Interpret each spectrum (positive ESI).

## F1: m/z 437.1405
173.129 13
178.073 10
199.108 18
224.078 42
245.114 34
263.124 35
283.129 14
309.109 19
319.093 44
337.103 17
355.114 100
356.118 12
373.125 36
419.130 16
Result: Likely formula C16H24N2O12 ([M+H]+, ion C16H25N2O12+). Class: Carboxylic acids and derivatives. Estimated probability 0.99. Retention 37 s.
Possible structures for C16H24N2O12 [M+H]+ (probability): Rhizoferrin, O=C(O)CC(O)(CC(=O)NCCCCNC(=O)CC(O)(CC(=O)O)C(=O)O)C(=O)O 0.27; O=C(CC(O)C(C(=O)O)C(=O)O)NCCCCNC(=O)CC(O)C(C(=O)O)C(=O)O 0.08; not listed 0.65
Peak assignments: 173.129 C8H17N2O2+; 199.108 C9H15N2O3+; 245.114 C10H17N2O5+ loss of C6H8O7; 263.124 C10H19N2O6+ loss of C6H6O6; 283.129 C13H19N2O5+ loss of C3H6O7; 309.109 C14H17N2O6+ loss of C2H8O6; 319.093 C15H15N2O6+ loss of CH10O6; 337.103 C15H17N2O7+ loss of CH8O5; 355.114 C15H19N2O8+ loss of CH6O4; 373.125 C15H21N2O9+ loss of CH2O2 + H2O; 419.130 C16H23N2O11+ loss of H2O

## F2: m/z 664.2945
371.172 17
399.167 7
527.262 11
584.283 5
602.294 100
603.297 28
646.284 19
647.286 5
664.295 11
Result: Formula C36H43FN3O6P ([M+H]+), rings plus double bonds: 17. No structure assigned. Retention 41 s.
Peak assignments: 371.172 C17H28N2O5P+; 602.294 C35H42FN3O3P+ loss of CH2O3; 646.284 C36H42FN3O5P+ loss of H2O; 664.295 precursor

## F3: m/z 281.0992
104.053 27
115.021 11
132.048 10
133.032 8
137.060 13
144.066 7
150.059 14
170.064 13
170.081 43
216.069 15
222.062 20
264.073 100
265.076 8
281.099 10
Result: Likely formula C10H20N2O3S2 ([M+H]+, ion C10H21N2O3S2+). Class: Carboxylic acids and derivatives. Estimated probability 0.94. Retention 54 s.
Peak assignments: 104.053 C4H10NS+ loss of C6H11NO3S; 115.021 C5H7OS+ loss of C5H14N2O2S; 132.048 C5H10NOS+ loss of C5H11NO2S; 133.032 C5H9O2S+ loss of C5H12N2OS; 137.060 C8H9O2+ loss of C2H12N2OS2; 144.066 C6H10NO3+ loss of C4H11NS2; 150.059 C5H12NO2S+ loss of C5H9NOS; 170.064 C8H12NOS+ loss of C2H9NO2S; 170.081 C8H12NO3+ loss of C2H9NS2; 216.069 C9H14NO3S+ loss of CH7NS; 222.062 C8H16NO2S2+ loss of C2H5NO; 264.073 C10H18NO3S2+ loss of NH3; 281.099 precursor

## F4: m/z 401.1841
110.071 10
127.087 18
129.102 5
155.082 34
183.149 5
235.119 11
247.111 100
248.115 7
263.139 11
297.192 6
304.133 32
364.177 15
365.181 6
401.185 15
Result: Likely formula C17H28N4O5S ([M+H]+, ion C17H29N4O5S+). Estimated probability 0.94. Retention 63 s.
Possible structures for C17H28N4O5S [M+H]+ (probability): CSCCC(NC(=O)C1CCCN1C(=O)CNC(=O)C1CCCN1)C(=O)O (in silico) 0.22; not listed 0.78
Peak assignments: 110.071 C5H8N3+; 127.087 C6H11N2O+; 155.082 C7H11N2O2+; 183.149 C10H19N2O+; 235.119 C11H15N4O2+ loss of C6H14O3S; 247.111 C10H19N2O3S+ loss of C7H10N2O2; 263.139 C14H19N2O3+ loss of C3H10N2O2S; 297.192 C14H25N4O3+ loss of C3H4O2S; 304.133 C12H22N3O4S+ loss of C5H7NO; 401.185 precursor

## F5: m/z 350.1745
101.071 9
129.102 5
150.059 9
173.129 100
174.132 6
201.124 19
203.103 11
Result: Level 3: related to the [M+H]+ ion of Leu-met, CSCCC(NC(=O)C(N)CC(C)C)C(=O)O, with +C3H5NO2 (+87.0320 Da). So [M+H]+ of C14H27N3O5S. The scaffold is a hypothesis. Retention 93 s.
Peak assignments: 150.059 C5H12NO2S+; 173.129 C8H17N2O2+ loss of C6H11NO3S; 203.103 C8H15N2O4+ loss of C6H13NOS

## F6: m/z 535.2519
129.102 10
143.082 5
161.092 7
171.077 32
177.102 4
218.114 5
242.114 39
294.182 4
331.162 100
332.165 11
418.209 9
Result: Likely formula C24H34N6O8 ([M+H]+, ion C24H35N6O8+). Class: Carboxylic acids and derivatives. Estimated probability 0.98. Retention 106 s.
Peak assignments: 143.082 C6H11N2O2+; 161.092 C6H13N2O3+; 171.077 C7H11N2O3+; 177.102 C10H13N2O+; 218.114 C8H16N3O4+; 242.114 C10H16N3O4+; 294.182 C15H24N3O3+; 331.162 C13H23N4O6+; 418.209 C20H28N5O5+ loss of C4H7NO3

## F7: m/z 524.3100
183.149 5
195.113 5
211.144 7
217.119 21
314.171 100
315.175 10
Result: Likely formula C25H41N5O7 ([M+H]+, ion C25H42N5O7+). Class: Polypeptides. Estimated probability 0.97. Retention 113 s.
Possible structures for C25H41N5O7 [M+H]+ (probability): CCC(C)C(NC(=O)C1CCCN1)C(=O)N1CCCC1C(=O)N1CCCC1C(=O)NC(C(=O)O)C(C)O (in silico) 0.16; CC(C)CC(NC(=O)C1CCCN1)C(=O)N1CCCC1C(=O)N1CCCC1C(=O)NC(C(=O)O)C(C)O (in silico) 0.08; not listed 0.76
Peak assignments: 183.149 C10H19N2O+; 195.113 C10H15N2O2+; 211.144 C11H19N2O2+; 217.119 C9H17N2O4+; 314.171 C14H24N3O5+

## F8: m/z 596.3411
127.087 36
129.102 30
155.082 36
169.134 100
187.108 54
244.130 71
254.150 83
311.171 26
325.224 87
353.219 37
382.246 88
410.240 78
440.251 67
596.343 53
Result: Likely formula C27H45N7O8 ([M+H]+, ion C27H46N7O8+). Estimated probability 0.95. Retention 121 s.
Possible structures for C27H45N7O8 [M+H]+ (probability): CC(NC(=O)C1CCCN1C(=O)CNC(=O)C(NC(=O)C1CCCN1C(=O)CNC(=O)C(N)C(C)C)C(C)C)C(=O)O (in silico) 0.13; not listed 0.87
Peak assignments: 127.087 C6H11N2O+; 155.082 C7H11N2O2+; 169.134 C9H17N2O+; 187.108 C8H15N2O3+; 244.130 C10H18N3O4+; 254.150 C12H20N3O3+; 325.224 C16H29N4O3+; 382.246 C18H32N5O4+; 410.240 C19H32N5O5+ loss of C8H14N2O3; 440.251 C20H34N5O6+ loss of C7H12N2O2; 596.343 precursor

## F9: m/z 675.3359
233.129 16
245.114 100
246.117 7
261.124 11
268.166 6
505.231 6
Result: Likely formula C32H46N6O10 ([M+H]+, ion C32H47N6O10+). Estimated probability 0.97. Retention 135 s.
Peak assignments: 233.129 C13H17N2O2+; 245.114 C10H17N2O5+; 261.124 C14H17N2O3+; 268.166 C13H22N3O3+; 505.231 C24H33N4O8+ loss of C8H14N2O2

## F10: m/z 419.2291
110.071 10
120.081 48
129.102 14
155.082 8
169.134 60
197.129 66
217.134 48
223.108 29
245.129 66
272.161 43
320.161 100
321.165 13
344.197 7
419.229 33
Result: Likely formula C21H30N4O5 ([M+H]+, ion C21H31N4O5+). Class: Polypeptides. Estimated probability 1.00. Retention 139 s.
Peak assignments: 110.071 C5H8N3+; 120.081 C8H10N+; 155.082 C7H11N2O2+; 169.134 C9H17N2O+; 197.129 C10H17N2O2+; 217.134 C13H17N2O+; 223.108 C11H15N2O3+ loss of C10H16N2O2; 245.129 C14H17N2O2+ loss of C7H14N2O3; 272.161 C12H22N3O4+ loss of C9H9NO; 320.161 C16H22N3O4+ loss of C5H9NO; 344.197 C19H26N3O3+ loss of C2H5NO2; 419.229 precursor

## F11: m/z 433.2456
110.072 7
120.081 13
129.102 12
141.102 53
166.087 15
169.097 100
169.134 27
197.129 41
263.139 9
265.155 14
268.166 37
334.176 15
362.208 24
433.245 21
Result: Likely formula C22H32N4O5 ([M+H]+, ion C22H33N4O5+). Class: Polypeptides. Estimated probability 0.99. Retention 155 s.
Peak assignments: 110.072 C5H8N3+; 120.081 C8H10N+; 141.102 C7H13N2O+; 166.087 C9H12NO2+; 169.097 C8H13N2O2+; 169.134 C9H17N2O+; 197.129 C10H17N2O2+; 263.139 C14H19N2O3+ loss of C8H14N2O2; 265.155 C14H21N2O3+ loss of C8H12N2O2; 268.166 C13H22N3O3+ loss of C9H11NO2; 334.176 C17H24N3O4+ loss of C5H9NO; 362.208 C19H28N3O4+ loss of C3H5NO; 433.245 precursor

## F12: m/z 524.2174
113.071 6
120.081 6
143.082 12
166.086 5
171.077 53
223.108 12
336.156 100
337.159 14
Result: Likely formula C23H33N5O7S ([M+H]+, ion C23H34N5O7S+). Class: Carboxylic acids and derivatives. Estimated probability 0.97. Retention 160 s.
Possible structures for C23H33N5O7S [M+H]+ (probability): CSCCC(NC(=O)CN)C(=O)N1CC(O)CC1C(=O)NCC(=O)NC(Cc1ccccc1)C(=O)O (in silico) 0.17; not listed 0.83
Peak assignments: 113.071 C5H9N2O+; 120.081 C8H10N+; 143.082 C6H11N2O2+; 166.086 C9H12NO2+; 171.077 C7H11N2O3+; 223.108 C11H15N2O3+; 336.156 C16H22N3O5+ loss of C7H12N2O2S

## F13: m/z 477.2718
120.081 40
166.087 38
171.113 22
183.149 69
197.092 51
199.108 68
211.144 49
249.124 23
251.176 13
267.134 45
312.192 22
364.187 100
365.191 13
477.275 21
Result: Likely formula C24H36N4O6 ([M+H]+, ion C24H37N4O6+). Class: Polypeptides. Estimated probability 0.99. Retention 179 s.
Peak assignments: 120.081 C8H10N+; 166.087 C9H12NO2+; 171.113 C8H15N2O2+; 183.149 C10H19N2O+; 197.092 C9H13N2O3+; 199.108 C9H15N2O3+; 211.144 C11H19N2O2+; 249.124 C13H17N2O3+; 251.176 C14H23N2O2+; 267.134 C13H19N2O4+; 312.192 C15H26N3O4+ loss of C9H11NO2; 364.187 C18H26N3O5+ loss of C6H11NO; 477.275 precursor

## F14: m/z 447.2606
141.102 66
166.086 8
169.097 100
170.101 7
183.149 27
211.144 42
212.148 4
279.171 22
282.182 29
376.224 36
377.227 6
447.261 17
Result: Likely formula C23H34N4O5 ([M+H]+, ion C23H35N4O5+). Estimated probability 0.99. Retention 185 s.
Possible structures for C23H34N4O5 [M+H]+ (probability): CC(C)CC(NC(=O)C1CCCN1C(=O)C(C)N)C(=O)NC(Cc1ccccc1)C(=O)O (in silico) 0.07; CCC(C)C(NC(=O)C1CCCN1C(=O)C(C)N)C(=O)NC(Cc1ccccc1)C(=O)O (in silico) 0.03; not listed 0.90
Peak assignments: 141.102 C7H13N2O+; 166.086 C9H12NO2+; 169.097 C8H13N2O2+; 183.149 C10H19N2O+; 211.144 C11H19N2O2+; 279.171 C15H23N2O3+ loss of C8H12N2O2; 282.182 C14H24N3O3+ loss of C9H11NO2; 376.224 C20H30N3O4+ loss of C3H5NO; 447.261 precursor

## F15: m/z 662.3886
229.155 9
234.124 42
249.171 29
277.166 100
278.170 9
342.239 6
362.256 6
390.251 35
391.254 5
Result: Unassigned. Retention 233 s.

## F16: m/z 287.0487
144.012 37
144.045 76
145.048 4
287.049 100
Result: Likely formula C14H10N2O3S ([M+H]+, ion C14H11N2O3S+). Class: Indoles and derivatives. Estimated probability 0.97. Retention 317 s.
Possible structures for C14H10N2O3S [M+H]+ (probability): methyl 2-(1H-indole-3-carbonyl)-1,3-thiazole-4-carboxylate, COC(=O)c1csc(C(=O)c2c[nH]c3ccccc23)n1 0.07; Cc1sc(C(=O)c2c[nH]c3ccccc23)nc1C(=O)O 0.05; O=C(O)c1csc(CC(=O)c2c[nH]c3ccccc23)n1 (in silico) 0.05; O=C(O)Cc1csc(C(=O)c2c[nH]c3ccccc23)n1 (in silico) 0.03; not listed 0.80
Peak assignments: 144.012 C5H6NO2S+ loss of C9H5NO; 144.045 C9H6NO+ loss of C5H5NO2S; 287.049 precursor

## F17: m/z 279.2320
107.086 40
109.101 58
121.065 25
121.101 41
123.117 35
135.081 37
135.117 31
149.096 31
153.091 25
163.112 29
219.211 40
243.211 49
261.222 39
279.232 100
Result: Composition C18H31O2+; not identified further. Estimated probability 1.00. Retention 380 s.
Peak assignments: 107.086 C8H11+ loss of C10H20O2; 109.101 C8H13+ loss of C10H18O2; 121.065 C8H9O+ loss of C10H22O; 121.101 C9H13+ loss of C9H18O2; 123.117 C9H15+ loss of C9H16O2; 135.081 C9H11O+ loss of C9H20O; 135.117 C10H15+ loss of C8H16O2; 149.096 C10H13O+ loss of C8H18O; 153.091 C9H13O2+ loss of C9H18; 163.112 C11H15O+ loss of C7H16O; 219.211 C16H27+ loss of C2H4O2; 243.211 C18H27+ loss of 2 H2O; 261.222 C18H29O+ loss of H2O; 279.232 precursor

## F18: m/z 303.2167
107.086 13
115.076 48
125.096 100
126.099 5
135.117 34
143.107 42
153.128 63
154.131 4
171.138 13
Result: Likely formula C16H30O5 ([M+H]+, ion C16H31O5+). Estimated probability 0.99. Retention 416 s.
Possible structures for C16H30O5 [M+H]+ (probability): 3-(3-hydroxydecanoyloxy)hexanoic acid, CCCCCCCC(O)CC(=O)OC(CCC)CC(=O)O 0.13; 3-(3-hydroxyhexanoyloxy)decanoic acid, CCCCCCCC(CC(=O)O)OC(=O)CC(O)CCC 0.05; not listed 0.82
Peak assignments: 107.086 C8H11+ loss of C8H20O5; 115.076 C6H11O2+ loss of C10H20O3; 125.096 C8H13O+ loss of C8H18O4; 135.117 C10H15+ loss of C6H16O5; 143.107 C8H15O2+ loss of C8H16O3; 153.128 C10H17O+ loss of C6H14O4; 171.138 C10H19O2+ loss of C6H12O3

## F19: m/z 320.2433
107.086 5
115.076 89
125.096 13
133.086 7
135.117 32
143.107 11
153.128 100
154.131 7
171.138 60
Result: Composition C16H34NO5+; not identified further. Estimated probability 1.00. Retention 417 s.
Peak assignments: 107.086 C8H11+; 115.076 C6H11O2+; 125.096 C8H13O+ loss of C8H21NO4; 133.086 C6H13O3+ loss of C10H21NO2; 135.117 C10H15+ loss of C6H19NO5; 143.107 C8H15O2+ loss of C8H19NO3; 153.128 C10H17O+ loss of C6H17NO4; 171.138 C10H19O2+ loss of C6H15NO3

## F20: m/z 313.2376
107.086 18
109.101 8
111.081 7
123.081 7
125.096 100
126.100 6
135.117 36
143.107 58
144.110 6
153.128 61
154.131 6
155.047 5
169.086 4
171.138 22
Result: Composition C18H33O4+; not identified further. Estimated probability 0.99. Retention 432 s.
Peak assignments: 107.086 C8H11+; 109.101 C8H13+; 111.081 C7H11O+; 123.081 C8H11O+ loss of C10H22O3; 125.096 C8H13O+ loss of C10H20O3; 135.117 C10H15+ loss of C8H18O4; 143.107 C8H15O2+ loss of C10H18O2; 153.128 C10H17O+ loss of C8H16O3; 169.086 C9H13O3+ loss of C9H20O; 171.138 C10H19O2+ loss of C8H14O2

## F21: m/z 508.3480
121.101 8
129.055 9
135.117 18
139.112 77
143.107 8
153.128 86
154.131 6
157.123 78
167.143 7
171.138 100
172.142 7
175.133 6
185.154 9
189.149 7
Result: Likely formula C25H46O9 ([M+NH4]+, ion C25H50NO9+). Class: Fatty Acyls. Estimated probability 0.95. Retention 447 s.
Possible structures for C25H46O9 [M+NH4]+ (probability): CCCCCCCC(CC(=O)O)OC(=O)CC(CCCCCC)OC1OC(C)C(O)C(O)C1O 0.13; CCCCCCCC(CC(=O)OC(CCCCCC)CC(=O)O)OC1OC(C)C(O)C(O)C1O (in silico) 0.05; not listed 0.82
Peak assignments: 121.101 C9H13+; 129.055 C6H9O3+; 135.117 C10H15+; 139.112 C9H15O+; 143.107 C8H15O2+; 153.128 C10H17O+; 157.123 C9H17O2+; 167.143 C11H19O+; 171.138 C10H19O2+; 175.133 C9H19O3+; 185.154 C11H21O2+; 189.149 C10H21O3+

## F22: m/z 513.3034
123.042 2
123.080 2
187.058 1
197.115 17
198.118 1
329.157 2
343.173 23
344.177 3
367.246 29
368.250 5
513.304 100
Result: Likely formula C25H46O9 ([M+Na]+, ion C25H46NaO9+). Class: Fatty Acyls. Estimated probability 0.96. Retention 447 s.
Possible structures for C25H46O9 [M+Na]+ (probability): CCCCCCCC(CC(=O)O)OC(=O)CC(CCCCCC)OC1OC(C)C(O)C(O)C1O 0.24; CCCCCCCC(CC(=O)OC(CCCCCC)CC(=O)O)OC1OC(C)C(O)C(O)C1O (in silico) 0.03; not listed 0.73
Peak assignments: 123.042 C5H8NaO2+; 123.080 C8H11O+; 187.058 C6H12NaO5+; 197.115 C9H18NaO3+; 329.157 C14H26NaO7+ loss of C11H20O2; 343.173 C15H28NaO7+ loss of C10H18O2; 367.246 C19H36NaO5+ loss of C6H10O4; 513.304 precursor

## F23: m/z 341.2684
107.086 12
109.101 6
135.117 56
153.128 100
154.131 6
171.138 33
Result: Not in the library, but it fragments like FA 13:1 ester of 3-hydroxydecanoic acid offset by -42.0470 = -C3H6. Formula C20H36O4, [M+H]+. Most simply C3H6 fewer (shorter chain), position undetermined. Treat the relationship as a lead only. Retention 460 s.
Peak assignments: 107.086 C8H11+; 109.101 C8H13+; 135.117 C10H15+; 153.128 C10H17O+ loss of C10H20O3; 171.138 C10H19O2+ loss of C10H18O2

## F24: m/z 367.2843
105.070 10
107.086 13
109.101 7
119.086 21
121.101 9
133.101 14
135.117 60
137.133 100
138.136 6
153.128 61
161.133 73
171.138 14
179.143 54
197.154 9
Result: Composition C22H39O4+; not identified further. Class: Fatty Acyls. Estimated probability 0.99. Retention 476 s.
Peak assignments: 105.070 C8H9+; 107.086 C8H11+; 109.101 C8H13+; 119.086 C9H11+; 121.101 C9H13+; 133.101 C10H13+; 135.117 C10H15+; 137.133 C10H17+; 153.128 C10H17O+; 161.133 C12H17+; 171.138 C10H19O2+ loss of C12H20O2; 179.143 C12H19O+ loss of C10H20O3; 197.154 C12H21O2+ loss of C10H18O2

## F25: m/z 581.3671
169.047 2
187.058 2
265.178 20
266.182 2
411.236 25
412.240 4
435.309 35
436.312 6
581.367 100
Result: Likely formula C30H54O9 ([M+Na]+, ion C30H54NaO9+). Class: Fatty Acyls. Estimated probability 1.00. Retention 491 s.
Possible structures for C30H54O9 [M+Na]+ (probability): CCCCCCC=CCCCC(CC(=O)OC(CCCCCCC)CC(=O)O)OC1OC(C)C(O)C(O)C1O 0.24; not listed 0.76
Peak assignments: 169.047 C6H10NaO4+; 187.058 C6H12NaO5+; 265.178 C14H26NaO3+; 411.236 C20H36NaO7+ loss of C10H18O2; 435.309 C24H44NaO5+ loss of C6H10O4; 581.367 precursor

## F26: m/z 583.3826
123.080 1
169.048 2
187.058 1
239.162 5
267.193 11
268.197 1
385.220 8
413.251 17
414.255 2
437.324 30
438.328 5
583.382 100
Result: Likely formula C30H56O9 ([M+Na]+, ion C30H56NaO9+). Class: Fatty Acyls. Estimated probability 0.98. Retention 506 s.
Possible structures for C30H56O9 [M+Na]+ (probability): CCCCCCCCCCCC(CC(=O)OC(CCCCCCC)CC(=O)O)OC1OC(C)C(O)C(O)C1O 0.14; CCCCCCCCCC(CC(=O)O)OC(=O)CC(CCCCCCCCC)OC1OC(C)C(O)C(O)C1O 0.13; CCCCCCCCCCCC(CC(=O)O)OC(=O)CC(CCCCCCC)OC1OC(C)C(O)C(O)C1O (in silico) 0.03; not listed 0.70
Peak assignments: 123.080 C8H11O+; 169.048 C6H10NaO4+; 187.058 C6H12NaO5+; 239.162 C12H24NaO3+; 267.193 C14H28NaO3+; 385.220 C18H34NaO7+ loss of C12H22O2; 413.251 C20H38NaO7+ loss of C10H18O2; 437.324 C24H46NaO5+ loss of C6H10O4; 583.382 precursor

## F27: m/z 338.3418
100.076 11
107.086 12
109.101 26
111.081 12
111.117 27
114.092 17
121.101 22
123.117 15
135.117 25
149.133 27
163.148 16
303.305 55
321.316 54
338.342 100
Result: Likely formula C22H43NO ([M+H]+, ion C22H44NO+). Estimated probability 0.95. Retention 531 s.
Peak assignments: 100.076 C5H10NO+; 107.086 C8H11+; 109.101 C8H13+; 111.081 C7H11O+; 111.117 C8H15+; 114.092 C6H12NO+; 121.101 C9H13+; 123.117 C9H15+; 135.117 C10H15+; 149.133 C11H17+ loss of C11H27NO; 163.148 C12H19+ loss of C10H25NO; 303.305 C22H39+ loss of H2O + NH3; 321.316 C22H41O+ loss of NH3; 338.342 precursor

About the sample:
Organism or sample type: Pseudomonas sp. GM30
Mass spectrometer: Q Exactive
Strain: Pseudomonas sp. GM30
Method: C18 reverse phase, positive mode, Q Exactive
Extract: methanol-water (1:1)
Medium: R2A
Material: culture supernatant
Data set: Populus trees 153 microbial isolates
